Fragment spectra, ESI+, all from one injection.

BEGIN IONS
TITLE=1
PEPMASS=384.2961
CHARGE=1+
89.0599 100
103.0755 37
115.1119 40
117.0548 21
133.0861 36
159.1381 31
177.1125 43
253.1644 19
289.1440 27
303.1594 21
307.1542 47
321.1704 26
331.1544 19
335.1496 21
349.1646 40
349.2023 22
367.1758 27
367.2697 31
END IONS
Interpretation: C18H42NO7+; most likely C18H38O7 as [M+NH4]+. No structure assigned. Likely class: Organooxygen compounds. Confidence 0.99. RT = 442 s.
Annotated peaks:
  m/z 89.0599 C4H9O2+
  m/z 103.0755 C5H11O2+
  m/z 115.1119 C7H15O+
  m/z 117.0548 C5H9O3+
  m/z 133.0861 C6H13O3+
  m/z 159.1381 C9H19O2+
  m/z 177.1125 C8H17O4+
  m/z 253.1644 C11H25O6+
  m/z 367.2697 C18H39O7+ (loss of NH3)

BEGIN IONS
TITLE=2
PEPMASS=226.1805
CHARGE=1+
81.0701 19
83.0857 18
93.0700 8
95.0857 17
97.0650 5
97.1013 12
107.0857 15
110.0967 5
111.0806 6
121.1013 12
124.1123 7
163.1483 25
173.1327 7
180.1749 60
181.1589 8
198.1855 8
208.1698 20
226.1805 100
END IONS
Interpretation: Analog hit: Brassylic acid | O=C(O)CCCCCCCCCCCC(=O)O | [M+H-H2O]+ | delta -0.9840 | +HN -O. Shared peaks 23, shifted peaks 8. Ion formula C13H24NO2+. Reads as O replaced by NH (such as acid to amide). The formula is firmer than the structure. RT = 444 s.
Annotated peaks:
  m/z 81.0701 C6H9+
  m/z 83.0857 C6H11+
  m/z 93.0700 C7H9+
  m/z 95.0857 C7H11+
  m/z 97.0650 C6H9O+
  m/z 97.1013 C7H13+
  m/z 107.0857 C8H11+
  m/z 110.0967 C7H12N+
  m/z 111.0806 C7H11O+
  m/z 121.1013 C9H13+
  m/z 124.1123 C8H14N+
  m/z 163.1483 C12H19+ (loss of CH5NO2)
  m/z 173.1327 C13H17+ (loss of 2 H2O + NH3)
  m/z 180.1749 C12H22N+ (loss of CH2O2)
  m/z 181.1589 C12H21O+ (loss of CH3NO)
  m/z 208.1698 C13H22NO+ (loss of H2O)
  m/z 226.1805 precursor

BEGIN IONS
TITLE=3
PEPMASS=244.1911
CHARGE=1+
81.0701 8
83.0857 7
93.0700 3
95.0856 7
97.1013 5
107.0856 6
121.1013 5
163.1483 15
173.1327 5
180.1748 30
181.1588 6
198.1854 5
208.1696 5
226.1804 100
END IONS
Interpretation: C13H26NO3+; most likely C13H25NO3 as [M+H]+. No structure assigned. Confidence 0.99. RT = 444 s.
Annotated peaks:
  m/z 81.0701 C6H9+
  m/z 83.0857 C6H11+
  m/z 95.0856 C7H11+
  m/z 97.1013 C7H13+
  m/z 107.0856 C8H11+
  m/z 121.1013 C9H13+
  m/z 163.1483 C12H19+ (loss of CH7NO3)
  m/z 173.1327 C13H17+ (loss of H9NO3)
  m/z 180.1748 C12H22N+ (loss of CH2O2 + H2O)
  m/z 181.1588 C12H21O+ (loss of CH5NO2)
  m/z 198.1854 C12H24NO+ (loss of CH2O2)
  m/z 208.1696 C13H22NO+ (loss of 2 H2O)
  m/z 226.1804 C13H24NO2+ (loss of H2O)
Ranked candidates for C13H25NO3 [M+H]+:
  13-amino-13-oxotridecanoic acid, NC(=O)CCCCCCCCCCCC(=O)O (in silico) (0.21)
  something else (0.79)

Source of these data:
Source given for the study: environmental samples
Instrument: Q Exactive
Material: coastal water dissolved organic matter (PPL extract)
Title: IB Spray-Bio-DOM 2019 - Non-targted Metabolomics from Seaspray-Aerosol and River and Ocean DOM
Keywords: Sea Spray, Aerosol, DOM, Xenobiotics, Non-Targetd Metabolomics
